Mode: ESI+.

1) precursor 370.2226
m/z: 353.1970; RelativeIntensity: 19; label: C19H29O6+ (NH3 lost)
m/z: 353.1594; RelativeIntensity: 24
m/z: 335.1853; RelativeIntensity: 100; label: C19H27O5+ (H2O + NH3 lost)
m/z: 317.1754; RelativeIntensity: 25; label: C19H25O4+ (2 H2O + NH3 lost)
m/z: 307.1905; RelativeIntensity: 15; label: C18H27O4+ (CH5NO2 lost)
m/z: 289.1801; RelativeIntensity: 21; label: C18H25O3+ (CH7NO3 lost)
m/z: 271.1695; RelativeIntensity: 21; label: C18H23O2+ (CH9NO4 lost)
m/z: 242.1753; RelativeIntensity: 19; label: C13H24NO3+
m/z: 233.1174; RelativeIntensity: 16
m/z: 149.0963; RelativeIntensity: 17; label: C10H13O+
Which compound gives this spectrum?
Likely formula C19H28O6 ([M+NH4]+, ion C19H32NO6+). tR 453 s.

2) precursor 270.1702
m/z: 253.1439; RelativeIntensity: 70; label: C14H21O4+ (NH3 lost)
m/z: 235.1689; RelativeIntensity: 28
m/z: 235.1330; RelativeIntensity: 100; label: C14H19O3+ (H2O + NH3 lost)
m/z: 217.1227; RelativeIntensity: 43; label: C14H17O2+ (2 H2O + NH3 lost)
m/z: 207.1381; RelativeIntensity: 70; label: C13H19O2+ (CH5NO2 lost)
m/z: 193.1227; RelativeIntensity: 24; label: C12H17O2+ (C2H7NO2 lost)
m/z: 189.1274; RelativeIntensity: 45; label: C13H17O+ (CH7NO3 lost)
m/z: 149.0599; RelativeIntensity: 93
m/z: 147.1170; RelativeIntensity: 28; label: C11H15+
m/z: 133.1013; RelativeIntensity: 24; label: C10H13+
What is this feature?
Ion formula C14H24NO4+; adduct and structure open. tR 454 s.

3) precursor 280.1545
m/z: 263.1280; RelativeIntensity: 23; label: C15H19O4+ (NH3 lost)
m/z: 245.1174; RelativeIntensity: 8; label: C15H17O3+ (H2O + NH3 lost)
m/z: 227.1069; RelativeIntensity: 5; label: C15H15O2+ (2 H2O + NH3 lost)
m/z: 217.1226; RelativeIntensity: 30; label: C14H17O2+ (CH5NO2 lost)
m/z: 199.1119; RelativeIntensity: 10; label: C14H15O+ (CH7NO3 lost)
m/z: 189.0911; RelativeIntensity: 66; label: C12H13O2+ (C3H9NO2 lost)
m/z: 171.1170; RelativeIntensity: 16; label: C13H15+
m/z: 143.0857; RelativeIntensity: 100; label: C11H11+
Annotation?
Likely formula C15H18O4 ([M+NH4]+, ion C15H22NO4+). tR 456 s.

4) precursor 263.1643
m/z: 263.1643; RelativeIntensity: 100; label: C16H23O3+ (precursor)
m/z: 245.1541; RelativeIntensity: 9; label: C16H21O2+ (H2O lost)
m/z: 207.1017; RelativeIntensity: 10; label: C12H15O3+ (C4H8 lost)
m/z: 203.1432; RelativeIntensity: 9; label: C14H19O+ (C2H4O2 lost)
m/z: 189.0911; RelativeIntensity: 20; label: C12H13O2+ (C4H10O lost)
m/z: 161.0963; RelativeIntensity: 12; label: C11H13O+
m/z: 147.0806; RelativeIntensity: 14; label: C10H11O+
m/z: 143.0857; RelativeIntensity: 33; label: C11H11+
m/z: 133.1013; RelativeIntensity: 8; label: C10H13+
m/z: 119.0856; RelativeIntensity: 9; label: C9H11+
What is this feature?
Ion formula C16H23O3+; adduct and structure open. tR 456 s.

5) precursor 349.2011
m/z: 349.2007; RelativeIntensity: 100; label: C20H29O5+ (precursor)
m/z: 331.1907; RelativeIntensity: 62; label: C20H27O4+ (H2O lost)
m/z: 313.1798; RelativeIntensity: 33; label: C20H25O3+ (2 H2O lost)
m/z: 215.1072; RelativeIntensity: 42; label: C14H15O2+
m/z: 151.0755; RelativeIntensity: 38; label: C9H11O2+
m/z: 119.0856; RelativeIntensity: 28; label: C9H11+
m/z: 107.0856; RelativeIntensity: 31; label: C8H11+
m/z: 95.0857; RelativeIntensity: 28; label: C7H11+
m/z: 93.0700; RelativeIntensity: 27; label: C7H9+
m/z: 81.0701; RelativeIntensity: 29; label: C6H9+
What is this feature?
Ion formula C20H29O5+; adduct and structure open. tR 456 s.

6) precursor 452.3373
m/z: 452.3375; RelativeIntensity: 100; label: C26H46NO5+ (precursor)
m/z: 434.3268; RelativeIntensity: 17; label: C26H44NO4+ (H2O lost)
m/z: 417.1865; RelativeIntensity: 8
m/z: 416.3170; RelativeIntensity: 10; label: C26H42NO3+ (2 H2O lost)
m/z: 322.2376; RelativeIntensity: 5; label: C19H32NO3+
m/z: 142.0865; RelativeIntensity: 7; label: C7H12NO2+
m/z: 107.0857; RelativeIntensity: 5; label: C8H11+
m/z: 95.0856; RelativeIntensity: 13; label: C7H11+
m/z: 93.0700; RelativeIntensity: 6; label: C7H9+
m/z: 81.0701; RelativeIntensity: 5; label: C6H9+
Best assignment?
Ion formula C26H46NO5+; adduct and structure open. tR 459 s.

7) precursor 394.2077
m/z: 377.1964; RelativeIntensity: 31
m/z: 359.1859; RelativeIntensity: 39
m/z: 331.1908; RelativeIntensity: 22
m/z: 259.1175; RelativeIntensity: 22; label: C12H19O6+
m/z: 205.1069; RelativeIntensity: 43; label: C9H17O5+
m/z: 173.0812; RelativeIntensity: 42; label: C8H13O4+
m/z: 155.0704; RelativeIntensity: 100; label: C8H11O3+
m/z: 119.0704; RelativeIntensity: 59; label: C5H11O3+
m/z: 101.0598; RelativeIntensity: 60; label: C5H9O2+
m/z: 87.0442; RelativeIntensity: 97; label: C4H7O2+
Identity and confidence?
Likely formula C17H28O9 ([M+NH4]+, ion C17H32NO9+). tR 459 s.

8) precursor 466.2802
m/z: 466.2817; RelativeIntensity: 72; label: C25H40NO7+ (precursor)
m/z: 449.2227; RelativeIntensity: 10
m/z: 448.2701; RelativeIntensity: 100; label: C25H38NO6+ (H2O lost)
m/z: 431.2056; RelativeIntensity: 16
m/z: 413.1915; RelativeIntensity: 8
m/z: 234.1491; RelativeIntensity: 12; label: C14H20NO2+
m/z: 142.0866; RelativeIntensity: 12; label: C7H12NO2+
m/z: 124.0758; RelativeIntensity: 13; label: C7H10NO+
m/z: 102.0550; RelativeIntensity: 18; label: C4H8NO2+
m/z: 84.0446; RelativeIntensity: 13; label: C4H6NO+
What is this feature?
Ion formula C25H40NO7+; adduct and structure open. tR 460 s.

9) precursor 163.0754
m/z: 163.0755; RelativeIntensity: 33; label: C10H11O2+ (precursor)
m/z: 145.1012; RelativeIntensity: 4
m/z: 105.0699; RelativeIntensity: 4; label: C8H9+ (C2H2O2 lost)
m/z: 105.0336; RelativeIntensity: 100; label: C7H5O+ (C3H6O lost)
m/z: 95.0492; RelativeIntensity: 3
m/z: 91.0543; RelativeIntensity: 4
Annotation?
Ion formula C10H11O2+; adduct and structure open. tR 461 s.

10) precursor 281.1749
m/z: 263.1645; RelativeIntensity: 100; label: C16H23O3+ (H2O lost)
m/z: 245.1539; RelativeIntensity: 53; label: C16H21O2+ (2 H2O lost)
m/z: 235.1693; RelativeIntensity: 90; label: C15H23O2+ (CH2O2 lost)
m/z: 217.1589; RelativeIntensity: 57; label: C15H21O+ (CH2O2 + H2O lost)
m/z: 189.0911; RelativeIntensity: 74
m/z: 181.1223; RelativeIntensity: 58; label: C11H17O2+
m/z: 175.1483; RelativeIntensity: 55; label: C13H19+
m/z: 161.0963; RelativeIntensity: 51; label: C11H13O+
m/z: 133.1013; RelativeIntensity: 42; label: C10H13+
m/z: 119.0856; RelativeIntensity: 44; label: C9H11+
Which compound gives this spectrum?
Likely formula C16H24O4 ([M+H]+, ion C16H25O4+). tR 461 s.
Structure candidates for C16H24O4 [M+H]+, most likely first: CC1CCCC=CC2CC(O)CC2C(O)C=CC(=O)O1 (0.13); CC1CCC2C(C)C(=O)OC3CC4(C)CCC1C32OO4 (0.08); CC1CCC2C(C)C(=O)CC3OC4(C)CCC1C32OO4 (0.05); CC1CCC2C(C)C(=O)CC3OC4(C)OC32C1CC4O (0.04); none of these (0.70)

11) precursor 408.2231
m/z: 373.2021; RelativeIntensity: 8
m/z: 373.1642; RelativeIntensity: 6
m/z: 355.1918; RelativeIntensity: 6
m/z: 205.1069; RelativeIntensity: 8; label: C9H17O5+
m/z: 187.0967; RelativeIntensity: 18; label: C9H15O4+
m/z: 169.0862; RelativeIntensity: 20; label: C9H13O3+
m/z: 105.0547; RelativeIntensity: 5; label: C4H9O3+
m/z: 101.0598; RelativeIntensity: 77; label: C5H9O2+
m/z: 87.0442; RelativeIntensity: 20; label: C4H7O2+
m/z: 83.0493; RelativeIntensity: 100; label: C5H7O+
What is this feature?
Likely formula C18H30O9 ([M+NH4]+, ion C18H34NO9+). tR 461 s.

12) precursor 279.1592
m/z: 279.1591; RelativeIntensity: 31; label: C16H23O4+ (precursor)
m/z: 261.1485; RelativeIntensity: 11; label: C16H21O3+ (H2O lost)
m/z: 233.1537; RelativeIntensity: 6; label: C15H21O2+ (CH2O2 lost)
m/z: 219.1382; RelativeIntensity: 100; label: C14H19O2+ (C2H4O2 lost)
m/z: 182.0939; RelativeIntensity: 13; label: C10H14O3+•
m/z: 177.0911; RelativeIntensity: 10; label: C11H13O2+
m/z: 163.0754; RelativeIntensity: 6; label: C10H11O2+
m/z: 149.0962; RelativeIntensity: 5; label: C10H13O+
m/z: 135.0806; RelativeIntensity: 5; label: C9H11O+
m/z: 107.0857; RelativeIntensity: 5; label: C8H11+
What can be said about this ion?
Likely formula C16H22O4 ([M+H]+, ion C16H23O4+). tR 461 s.

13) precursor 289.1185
m/z: 289.1184; RelativeIntensity: 100; label: C15H17N2O4+ (precursor)
m/z: 271.1680; RelativeIntensity: 4
m/z: 271.1080; RelativeIntensity: 31; label: C15H15N2O3+ (H2O lost)
m/z: 261.1237; RelativeIntensity: 8; label: C14H17N2O3+ (CO lost)
m/z: 243.1133; RelativeIntensity: 19; label: C14H15N2O2+ (CH2O2 lost)
m/z: 229.0979; RelativeIntensity: 3; label: C13H13N2O2+ (C2H4O2 lost)
m/z: 221.1539; RelativeIntensity: 6
m/z: 203.1186; RelativeIntensity: 5; label: C12H15N2O+ (C3H2O3 lost)
m/z: 188.0943; RelativeIntensity: 4; label: C11H12N2O+•
m/z: 186.0551; RelativeIntensity: 4; label: C11H8NO2+
Identity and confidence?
Likely formula C15H16N2O4 ([M+H]+, ion C15H17N2O4+). tR 462 s.

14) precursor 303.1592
m/z: 303.1592; RelativeIntensity: 100; label: C18H23O4+ (precursor)
m/z: 285.1847; RelativeIntensity: 21
m/z: 285.1490; RelativeIntensity: 93; label: C18H21O3+ (H2O lost)
m/z: 267.1381; RelativeIntensity: 24; label: C18H19O2+ (2 H2O lost)
m/z: 247.0968; RelativeIntensity: 61; label: C14H15O4+ (C4H8 lost)
m/z: 243.1379; RelativeIntensity: 27; label: C16H19O2+ (C2H4O2 lost)
m/z: 187.0755; RelativeIntensity: 27; label: C12H11O2+
m/z: 149.0598; RelativeIntensity: 25; label: C9H9O2+
m/z: 107.0856; RelativeIntensity: 24; label: C8H11+
m/z: 95.0856; RelativeIntensity: 25; label: C7H11+
Annotation?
Ion formula C18H23O4+; adduct and structure open. tR 463 s.

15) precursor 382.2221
m/z: 365.1974; RelativeIntensity: 52; label: C20H29O6+ (NH3 lost)
m/z: 365.1595; RelativeIntensity: 25
m/z: 347.1867; RelativeIntensity: 100; label: C20H27O5+ (H2O + NH3 lost)
m/z: 347.1486; RelativeIntensity: 23
m/z: 329.1761; RelativeIntensity: 49; label: C20H25O4+ (2 H2O + NH3 lost)
m/z: 319.1917; RelativeIntensity: 27; label: C19H27O4+ (CH5NO2 lost)
m/z: 305.1761; RelativeIntensity: 21
m/z: 301.1811; RelativeIntensity: 43
m/z: 283.1704; RelativeIntensity: 22; label: C19H23O2+ (CH9NO4 lost)
m/z: 115.0756; RelativeIntensity: 27; label: C6H11O2+
What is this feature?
Likely formula C20H28O6 ([M+NH4]+, ion C20H32NO6+). tR 464 s.

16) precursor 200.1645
m/z: 183.1381; RelativeIntensity: 19; label: C11H19O2+ (NH3 lost)
m/z: 165.1275; RelativeIntensity: 40; label: C11H17O+ (H2O + NH3 lost)
m/z: 147.1169; RelativeIntensity: 59; label: C11H15+ (2 H2O + NH3 lost)
m/z: 123.1168; RelativeIntensity: 16; label: C9H15+ (C2H7NO2 lost)
m/z: 121.1012; RelativeIntensity: 13; label: C9H13+ (C2H9NO2 lost)
m/z: 119.0856; RelativeIntensity: 16; label: C9H11+ (C2H11NO2 lost)
m/z: 105.0699; RelativeIntensity: 15; label: C8H9+ (C3H13NO2 lost)
m/z: 95.0856; RelativeIntensity: 95; label: C7H11+
m/z: 85.0649; RelativeIntensity: 52; label: C5H9O+
m/z: 81.0701; RelativeIntensity: 100; label: C6H9+
What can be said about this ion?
Ion formula C11H22NO2+; adduct and structure open. tR 465 s.

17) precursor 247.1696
m/z: 247.1694; RelativeIntensity: 81; label: C16H23O2+ (precursor)
m/z: 219.1746; RelativeIntensity: 100; label: C15H23O+ (CO lost)
m/z: 205.1225; RelativeIntensity: 12; label: C13H17O2+ (C3H6 lost)
m/z: 201.1639; RelativeIntensity: 40; label: C15H21+ (CH2O2 lost)
m/z: 191.1067; RelativeIntensity: 27; label: C12H15O2+ (C4H8 lost)
m/z: 163.1119; RelativeIntensity: 8; label: C11H15O+ (C5H8O lost)
m/z: 159.1170; RelativeIntensity: 46; label: C12H15+ (C4H8O2 lost)
m/z: 145.1013; RelativeIntensity: 52; label: C11H13+
m/z: 131.0856; RelativeIntensity: 11; label: C10H11+
m/z: 124.0870; RelativeIntensity: 26
Annotation?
Ion formula C16H23O2+; adduct and structure open. tR 466 s.

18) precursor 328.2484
m/z: 283.1906; RelativeIntensity: 8; label: C16H27O4+ (C2H7N lost)
m/z: 265.1800; RelativeIntensity: 100; label: C16H25O3+ (C2H9NO lost)
m/z: 247.1694; RelativeIntensity: 41; label: C16H23O2+ (C2H11NO2 lost)
m/z: 219.1745; RelativeIntensity: 19; label: C15H23O+
m/z: 205.1588; RelativeIntensity: 14
m/z: 201.1638; RelativeIntensity: 4; label: C15H21+
m/z: 191.1067; RelativeIntensity: 3
m/z: 159.1170; RelativeIntensity: 3
m/z: 145.1013; RelativeIntensity: 4
What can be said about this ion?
Likely formula C18H30O4 ([M+NH4]+, ion C18H34NO4+). tR 466 s.

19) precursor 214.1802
m/z: 214.1803; RelativeIntensity: 100; label: C12H24NO2+ (precursor)
m/z: 197.1538; RelativeIntensity: 17; label: C12H21O2+ (NH3 lost)
m/z: 182.1541; RelativeIntensity: 27; label: C11H20NO+ (CH4O lost)
m/z: 165.1275; RelativeIntensity: 17; label: C11H17O+ (CH7NO lost)
m/z: 147.1169; RelativeIntensity: 37; label: C11H15+ (CH9NO2 lost)
m/z: 119.0856; RelativeIntensity: 22; label: C9H11+ (C3H13NO2 lost)
m/z: 105.0700; RelativeIntensity: 19; label: C8H9+
m/z: 95.0856; RelativeIntensity: 20; label: C7H11+
m/z: 91.0543; RelativeIntensity: 15; label: C7H7+
m/z: 81.0701; RelativeIntensity: 49; label: C6H9+
Annotation?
Ion formula C12H24NO2+; adduct and structure open. tR 466 s.

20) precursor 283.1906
m/z: 265.1797; RelativeIntensity: 100; label: C16H25O3+ (H2O lost)
m/z: 247.1693; RelativeIntensity: 45; label: C16H23O2+ (2 H2O lost)
m/z: 219.1743; RelativeIntensity: 45; label: C15H23O+ (CH2O2 + H2O lost)
m/z: 205.1586; RelativeIntensity: 38; label: C14H21O+ (C2H6O3 lost)
m/z: 201.1637; RelativeIntensity: 10; label: C15H21+ (CH6O4 lost)
m/z: 191.1066; RelativeIntensity: 7
m/z: 159.1168; RelativeIntensity: 8
m/z: 149.0961; RelativeIntensity: 4; label: C10H13O+
m/z: 145.1012; RelativeIntensity: 10; label: C11H13+
m/z: 107.0855; RelativeIntensity: 4; label: C8H11+
Best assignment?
Likely formula C16H26O4 ([M+H]+, ion C16H27O4+). tR 467 s.

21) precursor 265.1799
m/z: 265.1799; RelativeIntensity: 87; label: C16H25O3+ (precursor)
m/z: 247.1694; RelativeIntensity: 100; label: C16H23O2+ (H2O lost)
m/z: 219.1745; RelativeIntensity: 37; label: C15H23O+ (CH2O2 lost)
m/z: 205.1587; RelativeIntensity: 76; label: C14H21O+ (C2H4O2 lost)
m/z: 205.1236; RelativeIntensity: 10
m/z: 201.1638; RelativeIntensity: 28; label: C15H21+ (CH2O2 + H2O lost)
m/z: 191.1067; RelativeIntensity: 27; label: C12H15O2+ (C4H10O lost)
m/z: 159.1169; RelativeIntensity: 26; label: C12H15+
m/z: 145.1012; RelativeIntensity: 31; label: C11H13+
m/z: 107.0855; RelativeIntensity: 9; label: C8H11+
What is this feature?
Ion formula C16H25O3+; adduct and structure open. Possibly an in-source product of scan 18. tR 468 s.

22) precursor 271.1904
m/z: 221.1537; RelativeIntensity: 100; label: C14H21O2+ (CH6O2 lost)
m/z: 193.1588; RelativeIntensity: 82; label: C13H21O+ (C2H6O3 lost)
m/z: 149.1327; RelativeIntensity: 51; label: C11H17+
m/z: 137.0962; RelativeIntensity: 39; label: C9H13O+
m/z: 133.1013; RelativeIntensity: 36; label: C10H13+
m/z: 119.0856; RelativeIntensity: 48; label: C9H11+
m/z: 109.1013; RelativeIntensity: 67; label: C8H13+
m/z: 107.0856; RelativeIntensity: 44; label: C8H11+
m/z: 95.0857; RelativeIntensity: 58; label: C7H11+
m/z: 81.0701; RelativeIntensity: 55; label: C6H9+
Identity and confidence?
Likely formula C15H26O4 ([M+H]+, ion C15H27O4+). tR 468 s.

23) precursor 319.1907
m/z: 319.1905; RelativeIntensity: 100; label: C19H27O4+ (precursor)
m/z: 301.1801; RelativeIntensity: 78; label: C19H25O3+ (H2O lost)
m/z: 301.1435; RelativeIntensity: 47
m/z: 121.1013; RelativeIntensity: 47; label: C9H13+
m/z: 119.0857; RelativeIntensity: 61; label: C9H11+
m/z: 105.0700; RelativeIntensity: 50; label: C8H9+
m/z: 95.0857; RelativeIntensity: 45; label: C7H11+
m/z: 93.0700; RelativeIntensity: 49; label: C7H9+
m/z: 91.0543; RelativeIntensity: 69; label: C7H7+
m/z: 81.0701; RelativeIntensity: 48; label: C6H9+
Identity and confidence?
Ion formula C19H27O4+; adduct and structure open. tR 470 s.

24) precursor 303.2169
m/z: 267.1964; RelativeIntensity: 66; label: C16H27O3+ (2 H2O lost)
m/z: 249.1853; RelativeIntensity: 64; label: C16H25O2+ (3 H2O lost)
m/z: 157.0866; RelativeIntensity: 61; label: C8H13O3+
m/z: 155.1068; RelativeIntensity: 59; label: C9H15O2+
m/z: 137.0963; RelativeIntensity: 76; label: C9H13O+
m/z: 119.0856; RelativeIntensity: 79; label: C9H11+
m/z: 113.0962; RelativeIntensity: 100; label: C7H13O+
m/z: 109.1014; RelativeIntensity: 61; label: C8H13+
m/z: 95.0856; RelativeIntensity: 91; label: C7H11+
m/z: 85.1014; RelativeIntensity: 82; label: C6H13+
What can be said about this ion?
Likely formula C16H30O5 ([M+H]+, ion C16H31O5+). tR 471 s.

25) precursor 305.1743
m/z: 305.1740; RelativeIntensity: 100; label: C18H25O4+ (precursor)
m/z: 287.1639; RelativeIntensity: 35; label: C18H23O3+ (H2O lost)
m/z: 259.1697; RelativeIntensity: 12; label: C17H23O2+ (CH2O2 lost)
m/z: 245.1540; RelativeIntensity: 18; label: C16H21O2+ (C2H4O2 lost)
m/z: 227.1428; RelativeIntensity: 12; label: C16H19O+ (C2H6O3 lost)
m/z: 171.1171; RelativeIntensity: 11; label: C13H15+
m/z: 159.1171; RelativeIntensity: 13; label: C12H15+
m/z: 119.0856; RelativeIntensity: 12; label: C9H11+
m/z: 107.0857; RelativeIntensity: 12; label: C8H11+
m/z: 95.0856; RelativeIntensity: 12; label: C7H11+
Annotation?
Ion formula C18H25O4+; adduct and structure open. tR 471 s.

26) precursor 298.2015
m/z: 263.1642; RelativeIntensity: 89; label: C16H23O3+ (H2O + NH3 lost)
m/z: 221.1537; RelativeIntensity: 71; label: C14H21O2+ (C2H7NO2 lost)
m/z: 203.1433; RelativeIntensity: 96; label: C14H19O+ (C2H9NO3 lost)
m/z: 175.1483; RelativeIntensity: 56; label: C13H19+
m/z: 163.1118; RelativeIntensity: 73; label: C11H15O+
m/z: 145.1012; RelativeIntensity: 75; label: C11H13+
m/z: 139.0754; RelativeIntensity: 59; label: C8H11O2+
m/z: 119.0856; RelativeIntensity: 60; label: C9H11+
m/z: 107.0856; RelativeIntensity: 100; label: C8H11+
m/z: 99.0441; RelativeIntensity: 55; label: C5H7O2+
Which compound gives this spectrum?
Ion formula C16H28NO4+; adduct and structure open. tR 472 s.

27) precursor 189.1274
m/z: 189.1274; RelativeIntensity: 100; label: C13H17O+ (precursor)
m/z: 171.1169; RelativeIntensity: 46; label: C13H15+ (H2O lost)
m/z: 159.1169; RelativeIntensity: 8; label: C12H15+ (CH2O lost)
m/z: 156.0935; RelativeIntensity: 26; label: C12H12+•
m/z: 147.1169; RelativeIntensity: 46; label: C11H15+ (C2H2O lost)
m/z: 145.1013; RelativeIntensity: 28; label: C11H13+ (C2H4O lost)
m/z: 143.0857; RelativeIntensity: 10; label: C11H11+ (C2H6O lost)
m/z: 133.0649; RelativeIntensity: 8; label: C9H9O+ (C4H8 lost)
m/z: 119.0856; RelativeIntensity: 27; label: C9H11+ (C4H6O lost)
m/z: 105.0699; RelativeIntensity: 17; label: C8H9+ (C5H8O lost)
What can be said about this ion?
Ion formula C13H17O+; adduct and structure open. tR 473 s.

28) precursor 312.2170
m/z: 295.1543; RelativeIntensity: 75
m/z: 277.1800; RelativeIntensity: 100; label: C17H25O3+ (H2O + NH3 lost)
m/z: 277.1441; RelativeIntensity: 82
m/z: 259.1693; RelativeIntensity: 56; label: C17H23O2+ (2 H2O + NH3 lost)
m/z: 249.1486; RelativeIntensity: 42; label: C15H21O3+ (C2H9NO lost)
m/z: 191.1069; RelativeIntensity: 44
m/z: 189.1275; RelativeIntensity: 44
m/z: 175.0757; RelativeIntensity: 57
m/z: 107.0855; RelativeIntensity: 42; label: C8H11+
m/z: 95.0857; RelativeIntensity: 44; label: C7H11+
Identity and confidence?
Likely formula C17H26O4 ([M+NH4]+, ion C17H30NO4+). tR 474 s.

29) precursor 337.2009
m/z: 337.2013; RelativeIntensity: 100; label: C19H29O5+ (precursor)
m/z: 319.1905; RelativeIntensity: 7; label: C19H27O4+ (H2O lost)
m/z: 305.1748; RelativeIntensity: 9; label: C18H25O4+ (CH4O lost)
m/z: 235.1331; RelativeIntensity: 98; label: C14H19O3+
m/z: 217.1227; RelativeIntensity: 6; label: C14H17O2+
m/z: 207.1382; RelativeIntensity: 19; label: C13H19O2+
m/z: 189.1275; RelativeIntensity: 13; label: C13H17O+
m/z: 175.1120; RelativeIntensity: 7; label: C12H15O+
m/z: 151.0756; RelativeIntensity: 37; label: C9H11O2+
m/z: 97.0285; RelativeIntensity: 28; label: C5H5O2+
Identity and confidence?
Ion formula C19H29O5+; adduct and structure open. tR 476 s.

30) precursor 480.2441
m/z: 273.1332; RelativeIntensity: 20; label: C13H21O6+
m/z: 259.1176; RelativeIntensity: 15; label: C12H19O6+
m/z: 191.0916; RelativeIntensity: 16; label: C8H15O5+
m/z: 187.0968; RelativeIntensity: 15; label: C9H15O4+
m/z: 173.0811; RelativeIntensity: 29; label: C8H13O4+
m/z: 169.0861; RelativeIntensity: 32; label: C9H13O3+
m/z: 155.0704; RelativeIntensity: 76; label: C8H11O3+
m/z: 101.0598; RelativeIntensity: 37; label: C5H9O2+
m/z: 87.0442; RelativeIntensity: 67; label: C4H7O2+
m/z: 83.0493; RelativeIntensity: 100; label: C5H7O+
What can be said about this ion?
Likely formula C21H34O11 ([M+NH4]+, ion C21H38NO11+). Class: Carboxylic acids and derivatives. tR 478 s.

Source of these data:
Source given for the study: environmental samples
Acquired on: Q Exactive
Study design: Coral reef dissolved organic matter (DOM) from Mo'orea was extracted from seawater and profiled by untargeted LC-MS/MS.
Setting: coral reef, Mo'orea
Material: seawater DOM (PPL extract)
Method: Q Exactive LC-MS/MS, PPL extract
Data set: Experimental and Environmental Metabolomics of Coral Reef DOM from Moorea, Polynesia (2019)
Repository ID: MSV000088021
